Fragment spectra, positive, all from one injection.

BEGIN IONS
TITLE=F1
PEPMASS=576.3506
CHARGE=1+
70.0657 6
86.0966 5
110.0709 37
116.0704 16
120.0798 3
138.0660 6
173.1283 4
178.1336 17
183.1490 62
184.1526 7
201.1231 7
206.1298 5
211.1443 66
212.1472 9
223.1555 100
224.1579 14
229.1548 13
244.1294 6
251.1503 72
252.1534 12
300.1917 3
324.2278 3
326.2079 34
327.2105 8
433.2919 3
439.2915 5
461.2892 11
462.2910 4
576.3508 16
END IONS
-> Likely formula C28H45N7O6 ([M+H]+, ion C28H46N7O6+). Likely class: Polypeptides. Confidence 0.97. Retention time: 2.9 min.
Candidates for C28H45N7O6 [M+H]+, with the chance of each: CC(C)CC(NC(=O)C1CCCN1C(=O)C(CC(C)C)NC(=O)C(N)Cc1cnc[nH]1)C(=O)N1CCCC1C(=O)O, p=30%; CC(C)CC(N)C(=O)NC(Cc1cnc[nH]1)C(=O)N1CCCC1C(=O)NC(CC(C)C)C(=O)N1CCCC1C(=O)O (in silico), p=4%; other, p=66%

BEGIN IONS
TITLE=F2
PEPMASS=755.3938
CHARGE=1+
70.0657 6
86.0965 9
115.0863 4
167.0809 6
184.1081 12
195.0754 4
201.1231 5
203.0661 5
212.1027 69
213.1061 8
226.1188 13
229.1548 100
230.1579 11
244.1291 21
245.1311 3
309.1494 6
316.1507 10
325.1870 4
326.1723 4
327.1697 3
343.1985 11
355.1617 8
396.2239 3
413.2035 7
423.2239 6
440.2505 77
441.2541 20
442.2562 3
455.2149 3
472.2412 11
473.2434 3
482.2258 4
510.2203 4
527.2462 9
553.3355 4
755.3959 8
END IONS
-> Main product ions: 440.2505 C20H34N5O6+, 244.1291 C10H18N3O4+, 229.1548 C11H21N2O3+, 226.1188 C10H16N3O3+, 212.1027 C9H14N3O3+, 184.1081 C8H14N3O2+. Likely formula C33H54N8O12 ([M+H]+, ion C33H55N8O12+). Confidence 0.94. Retention time: 2.9 min.

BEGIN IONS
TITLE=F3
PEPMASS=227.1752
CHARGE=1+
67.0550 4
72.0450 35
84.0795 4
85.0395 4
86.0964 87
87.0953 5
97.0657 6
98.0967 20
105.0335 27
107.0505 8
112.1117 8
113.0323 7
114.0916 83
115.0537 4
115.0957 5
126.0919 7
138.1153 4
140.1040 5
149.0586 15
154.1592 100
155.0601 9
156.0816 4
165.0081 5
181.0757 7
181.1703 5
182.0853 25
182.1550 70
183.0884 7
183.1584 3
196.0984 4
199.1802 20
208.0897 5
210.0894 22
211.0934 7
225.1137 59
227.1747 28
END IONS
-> Ion formula C12H23N2O2+; adduct and structure open. Confidence 1.00. Retention time: 3.3 min.

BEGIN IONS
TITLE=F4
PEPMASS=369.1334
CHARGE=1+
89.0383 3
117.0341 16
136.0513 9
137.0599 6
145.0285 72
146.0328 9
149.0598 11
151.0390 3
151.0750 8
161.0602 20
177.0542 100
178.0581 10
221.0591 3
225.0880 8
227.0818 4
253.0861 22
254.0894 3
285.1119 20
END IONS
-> [M+H]+, C21H20O6, COc1cc(C=CC(=O)CC(=O)C=Cc2ccc(O)c(OC)c2)ccc1O, curcumin [level 2] Alternative with the same formula: COc1cc(C=CC(=O)C=C(O)C=Cc2ccc(O)c(OC)c2)ccc1O. Retention time: 4.5 min.

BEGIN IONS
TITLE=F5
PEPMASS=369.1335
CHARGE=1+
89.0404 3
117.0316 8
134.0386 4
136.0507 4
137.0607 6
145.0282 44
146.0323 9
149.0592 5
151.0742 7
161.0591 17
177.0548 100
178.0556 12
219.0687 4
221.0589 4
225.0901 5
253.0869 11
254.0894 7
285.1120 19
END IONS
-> [M+H]+, C21H20O6, COc1cc(C=CC(=O)CC(=O)C=Cc2ccc(O)c(OC)c2)ccc1O, curcumin [level 2] The isomer COc1cc(C=CC(=O)C=C(O)C=Cc2ccc(O)c(OC)c2)ccc1O fits about as well. Retention time: 4.5 min.

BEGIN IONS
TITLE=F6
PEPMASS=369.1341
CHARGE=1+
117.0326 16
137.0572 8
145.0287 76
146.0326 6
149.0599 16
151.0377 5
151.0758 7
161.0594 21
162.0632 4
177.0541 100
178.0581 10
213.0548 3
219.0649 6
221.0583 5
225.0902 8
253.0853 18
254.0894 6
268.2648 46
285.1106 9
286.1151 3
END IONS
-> Diagnostic: 177.0541 feruloyl acylium. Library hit: curcumin; C21H20O6; [M+H]+; COc1cc(C=CC(=O)CC(=O)C=Cc2ccc(O)c(OC)c2)ccc1O. Could also be COc1cc(C=CC(=O)C=C(O)C=Cc2ccc(O)c(OC)c2)ccc1O. Retention time: 4.5 min.

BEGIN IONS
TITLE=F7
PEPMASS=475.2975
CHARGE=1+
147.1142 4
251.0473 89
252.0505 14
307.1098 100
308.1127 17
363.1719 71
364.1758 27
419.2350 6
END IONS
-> Likely formula C28H43O4P ([M+H]+, ion C28H44O4P+). Likely class: Organic phosphoric acids and derivatives. Confidence 0.90. Retention time: 5.7 min.
Candidates for C28H43O4P [M+H]+, with the chance of each: bis(2,4-ditert-butylphenyl) hydrogen phosphate, CC(C)(C)c1ccc(OP(=O)(O)Oc2ccc(C(C)(C)C)cc2C(C)(C)C)c(C(C)(C)C)c1, p=30%; bis(2,6-ditert-butylphenyl) hydrogen phosphate, CC(C)(C)c1cccc(C(C)(C)C)c1OP(=O)(O)Oc1c(C(C)(C)C)cccc1C(C)(C)C, p=7%; CC(C)(C)CC(C)(C)c1ccc(OP(=O)(O)Oc2ccc(C(C)(C)CC(C)(C)C)cc2)cc1, p=4%; bis(3,5-ditert-butylphenyl) hydrogen phosphate, CC(C)(C)c1cc(OP(=O)(O)Oc2cc(C(C)(C)C)cc(C(C)(C)C)c2)cc(C(C)(C)C)c1, p=3%; other, p=56%

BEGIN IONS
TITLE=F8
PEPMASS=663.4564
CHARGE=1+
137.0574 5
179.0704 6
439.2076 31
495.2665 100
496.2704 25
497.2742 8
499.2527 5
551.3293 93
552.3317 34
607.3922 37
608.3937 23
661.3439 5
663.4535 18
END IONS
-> Neutral losses: C4H8 (butene) to 607.3922. C42H63O4P, seen as [M+H]+. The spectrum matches Tris(2,4-di-tert-butylphenyl)phosphate, CC(C)(C)c1ccc(OP(=O)(Oc2ccc(C(C)(C)C)cc2C(C)(C)C)Oc2ccc(C(C)(C)C)cc2C(C)(C)C)c(C(C)(C)C)c1 (MSI level 2). Retention time: 8.2 min.

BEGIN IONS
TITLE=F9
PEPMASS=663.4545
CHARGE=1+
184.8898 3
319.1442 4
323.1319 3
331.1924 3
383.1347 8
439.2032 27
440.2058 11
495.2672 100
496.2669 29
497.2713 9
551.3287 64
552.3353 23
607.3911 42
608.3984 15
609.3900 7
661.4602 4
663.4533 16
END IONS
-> Neutral formula C42H63O4P ([M+H]+); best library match Tris(2,4-di-tert-butylphenyl)phosphate, SMILES c1(C(C)(C)C)cc(C(C)(C)C)ccc1OP(=O)(Oc1ccc(C(C)(C)C)cc1C(C)(C)C)Oc1ccc(C(C)(C)C)cc1C(C)(C)C. Retention time: 8.2 min.

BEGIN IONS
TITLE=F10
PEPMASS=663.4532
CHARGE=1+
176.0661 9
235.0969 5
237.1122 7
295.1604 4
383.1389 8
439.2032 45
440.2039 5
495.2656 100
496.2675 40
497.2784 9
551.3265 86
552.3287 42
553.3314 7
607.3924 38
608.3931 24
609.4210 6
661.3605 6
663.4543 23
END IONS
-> Fragment formulas: 607.3924 C38H56O4P+, 551.3265 C34H48O4P+, 495.2656 C30H40O4P+, 439.2032 C26H32O4P+, 383.1389 C22H24O4P+. Neutral formula C42H63O4P ([M+H]+); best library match Tris(2,4-di-tert-butylphenyl)phosphate, SMILES CC(C)(C)c1ccc(OP(=O)(Oc2ccc(C(C)(C)C)cc2C(C)(C)C)Oc2ccc(C(C)(C)C)cc2C(C)(C)C)c(C(C)(C)C)c1. Retention time: 8.3 min.

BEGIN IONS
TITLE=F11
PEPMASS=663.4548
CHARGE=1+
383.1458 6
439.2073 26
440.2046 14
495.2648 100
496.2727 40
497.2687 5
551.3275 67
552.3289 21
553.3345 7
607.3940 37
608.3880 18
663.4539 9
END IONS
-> Tris(2,4-di-tert-butylphenyl)phosphate, C42H63O4P, [M+H]+, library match (level 2). SMILES CC(C)(C)c1ccc(OP(=O)(Oc2ccc(C(C)(C)C)cc2C(C)(C)C)Oc2ccc(C(C)(C)C)cc2C(C)(C)C)c(C(C)(C)C)c1. Retention time: 8.3 min.

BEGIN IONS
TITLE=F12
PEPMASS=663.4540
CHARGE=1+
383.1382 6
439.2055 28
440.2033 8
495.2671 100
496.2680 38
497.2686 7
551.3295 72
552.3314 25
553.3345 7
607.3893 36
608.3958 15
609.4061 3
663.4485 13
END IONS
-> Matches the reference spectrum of Tris(2,4-di-tert-butylphenyl)phosphate. Formula C42H63O4P, ion [M+H]+, structure CC(C)(C)c1ccc(OP(=O)(Oc2ccc(C(C)(C)C)cc2C(C)(C)C)Oc2ccc(C(C)(C)C)cc2C(C)(C)C)c(C(C)(C)C)c1. Retention time: 8.3 min.

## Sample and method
Sample origin: Bacteroides thetaiotaomicron
Acquired on: impact HD
Strain: VPI-5482
Setting: anaerobic
Extract: methanol-water (1:1)
Medium: diluted BHI
Material: bacterial culture
Treatment: reference chemical compound mix
Time: 48 h
Dataset: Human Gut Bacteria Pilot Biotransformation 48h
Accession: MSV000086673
